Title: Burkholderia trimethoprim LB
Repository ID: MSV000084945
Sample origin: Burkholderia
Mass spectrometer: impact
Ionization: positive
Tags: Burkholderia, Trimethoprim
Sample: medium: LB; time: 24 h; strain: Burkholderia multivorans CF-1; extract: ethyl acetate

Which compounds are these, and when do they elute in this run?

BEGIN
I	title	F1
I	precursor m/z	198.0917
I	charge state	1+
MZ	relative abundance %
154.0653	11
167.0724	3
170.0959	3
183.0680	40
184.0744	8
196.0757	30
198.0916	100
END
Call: The ion is C13H12NO+. Retention time: 9.3 min.

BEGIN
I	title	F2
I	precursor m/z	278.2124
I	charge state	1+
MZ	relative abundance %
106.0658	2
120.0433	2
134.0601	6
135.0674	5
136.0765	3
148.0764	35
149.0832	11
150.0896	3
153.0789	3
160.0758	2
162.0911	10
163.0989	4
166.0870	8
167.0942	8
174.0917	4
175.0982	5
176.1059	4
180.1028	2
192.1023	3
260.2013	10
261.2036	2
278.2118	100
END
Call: The ion is C17H28NO2+. Retention time: 8.6 min.

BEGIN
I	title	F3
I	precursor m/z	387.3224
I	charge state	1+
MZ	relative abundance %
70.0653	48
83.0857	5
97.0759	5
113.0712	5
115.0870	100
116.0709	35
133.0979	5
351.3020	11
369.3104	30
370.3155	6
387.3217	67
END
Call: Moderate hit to 3-hydroxyhexadecanoyl ornithine, CCCCCCCCCCCCCC(O)CC(=O)NC(CCCN)C(=O)O; C21H42N2O4 as [M+H]+. The formula is firmer than the structure. Alternative with the same formula: (3-hydroxypentadecanoyl)lysine. Retention time: 10.2 min.

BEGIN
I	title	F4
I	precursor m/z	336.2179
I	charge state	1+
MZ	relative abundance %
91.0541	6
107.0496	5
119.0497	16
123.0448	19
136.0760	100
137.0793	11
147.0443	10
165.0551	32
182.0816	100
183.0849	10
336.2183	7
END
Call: C10:0 N-Acyl Tyrosine, C19H29NO4, [M+H]+, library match (level 2). SMILES CCCCCCCCCC(=O)NC(Cc1ccc(O)cc1)C(=O)O. Retention time: 9.7 min.

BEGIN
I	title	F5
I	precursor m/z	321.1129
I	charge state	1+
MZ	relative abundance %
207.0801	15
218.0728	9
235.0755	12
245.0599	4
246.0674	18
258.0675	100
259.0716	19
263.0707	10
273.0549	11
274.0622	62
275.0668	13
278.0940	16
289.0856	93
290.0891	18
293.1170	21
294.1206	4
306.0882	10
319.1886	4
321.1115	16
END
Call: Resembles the [M+H]+ spectrum of Terphenyllin (COc1cc(-c2ccc(O)cc2)c(OC)c(O)c1-c1ccc(O)cc1, m/z 339.1227); the precursor differs by -H2O. That gives C20H17O4+. The scaffold is a hypothesis. Retention time: 10.8 min.

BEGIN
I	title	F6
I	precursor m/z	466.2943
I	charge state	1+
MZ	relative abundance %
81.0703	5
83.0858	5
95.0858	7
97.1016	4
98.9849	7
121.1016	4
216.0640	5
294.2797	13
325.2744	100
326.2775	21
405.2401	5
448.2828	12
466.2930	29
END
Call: Fragments are those of a lysophosphatidylethanolamine. Mass fits LPE 17:1, C22H44NO7P, as [M+H]+. Retention time: 11.4 min.

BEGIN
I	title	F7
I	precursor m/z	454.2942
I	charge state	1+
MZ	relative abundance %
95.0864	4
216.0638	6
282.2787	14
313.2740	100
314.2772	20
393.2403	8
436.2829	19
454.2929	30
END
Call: LPE 16:0, C21H44NO7P, [M+H]+; lysophosphatidylethanolamine by its class-specific fragments. Retention time: 11.6 min.

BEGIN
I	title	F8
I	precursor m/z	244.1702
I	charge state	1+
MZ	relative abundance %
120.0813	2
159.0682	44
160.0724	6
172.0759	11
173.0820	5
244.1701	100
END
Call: Best structure, with high confidence: HHQ, CCCCCCCc1cc(=O)c2ccccc2[nH]1 (C16H21NO, [M+H]+). Retention time: 8.7 min.
Candidates for C16H21NO [M+H]+, with the chance of each: HHQ, CCCCCCCc1cc(=O)c2ccccc2[nH]1: 100%; none of these: 0%

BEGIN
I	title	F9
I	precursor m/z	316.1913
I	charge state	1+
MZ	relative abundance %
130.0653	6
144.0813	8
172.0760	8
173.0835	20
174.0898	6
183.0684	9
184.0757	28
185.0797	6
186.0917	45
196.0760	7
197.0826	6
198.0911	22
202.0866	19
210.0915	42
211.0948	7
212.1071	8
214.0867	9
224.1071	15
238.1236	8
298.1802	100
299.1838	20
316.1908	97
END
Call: Likely formula C19H25NO3 ([M+H]+, ion C19H26NO3+). Retention time: 8.9 min.

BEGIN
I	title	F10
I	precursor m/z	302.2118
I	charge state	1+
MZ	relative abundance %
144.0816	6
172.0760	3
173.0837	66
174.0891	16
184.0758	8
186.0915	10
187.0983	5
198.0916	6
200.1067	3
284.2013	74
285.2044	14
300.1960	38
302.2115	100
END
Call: Likely formula C19H27NO2 ([M+H]+, ion C19H28NO2+). Class: Quinolines and derivatives. Retention time: 9.2 min.
Candidates for C19H27NO2 [M+H]+, with the chance of each: CCCCCCCCCc1c(C)c(O)c2ccccc2[n+]1[O-]: 26%; Cc1c(CCCCCCCCCO)[nH]c2ccccc2c1=O (in silico): 4%; none of these: 70%

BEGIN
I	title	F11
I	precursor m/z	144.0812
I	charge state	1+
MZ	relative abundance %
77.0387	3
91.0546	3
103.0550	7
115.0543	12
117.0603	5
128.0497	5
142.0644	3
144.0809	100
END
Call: The ion is C10H10N+. Retention time: 9.3 min.

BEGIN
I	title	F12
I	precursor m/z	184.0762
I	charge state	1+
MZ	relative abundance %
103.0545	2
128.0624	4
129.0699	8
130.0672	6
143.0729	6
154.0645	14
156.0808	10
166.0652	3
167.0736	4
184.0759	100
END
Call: The ion is C12H10NO+. Retention time: 9.3 min.

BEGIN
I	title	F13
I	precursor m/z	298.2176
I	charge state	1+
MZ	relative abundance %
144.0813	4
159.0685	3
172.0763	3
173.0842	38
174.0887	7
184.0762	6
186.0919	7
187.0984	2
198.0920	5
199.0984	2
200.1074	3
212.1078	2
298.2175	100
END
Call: Likely formula C20H27NO ([M+H]+, ion C20H28NO+). Retention time: 11.8 min.
Candidates for C20H27NO [M+H]+, with the chance of each: 2-dec-2-enyl-3-methyl-1H-quinolin-4-one, CCCCCCCC=CCc1[nH]c2ccccc2c(=O)c1C (in silico): 8%; 3-ethyl-2-non-2-enyl-1H-quinolin-4-one, CCCCCCC=CCc1[nH]c2ccccc2c(=O)c1CC: 7%; 1,3-dimethyl-2-[(E)-non-2-enyl]quinolin-4-one, CCCCCCC=CCc1c(C)c(=O)c2ccccc2n1C: 4%; none of these: 81%

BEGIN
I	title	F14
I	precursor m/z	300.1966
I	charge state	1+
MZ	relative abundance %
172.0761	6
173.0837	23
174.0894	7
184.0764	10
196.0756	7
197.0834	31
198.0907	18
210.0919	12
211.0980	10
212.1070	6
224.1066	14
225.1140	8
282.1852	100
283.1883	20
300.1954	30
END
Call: Likely formula C19H25NO2 ([M+H]+, ion C19H26NO2+). Retention time: 8.3 min.
Candidates for C19H25NO2 [M+H]+, with the chance of each: 2-[(E)-1-hydroxynon-2-enyl]-3-methyl-1H-quinolin-4-one, CCCCCCC=CC(O)c1[nH]c2ccccc2c(=O)c1C: 6%; CCCCCC(O)C=CCc1[nH]c2ccccc2c(=O)c1C (in silico): 6%; none of these: 88%

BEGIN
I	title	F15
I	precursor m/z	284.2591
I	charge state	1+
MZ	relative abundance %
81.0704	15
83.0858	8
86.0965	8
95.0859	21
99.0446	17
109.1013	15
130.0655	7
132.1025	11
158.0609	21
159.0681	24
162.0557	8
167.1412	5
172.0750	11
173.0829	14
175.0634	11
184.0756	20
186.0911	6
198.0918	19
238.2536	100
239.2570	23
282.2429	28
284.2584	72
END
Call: Likely formula C17H33NO2 ([M+H]+, ion C17H34NO2+). Class: Carboxylic acids and derivatives. Retention time: 10.4 min.
Candidates for C17H33NO2 [M+H]+, with the chance of each: CCCCCCCCC=CCNC(CC(C)C)C(=O)O: 24%; CCCCCCCCC=CCNC(C(=O)O)C(C)CC: 18%; none of these: 58%
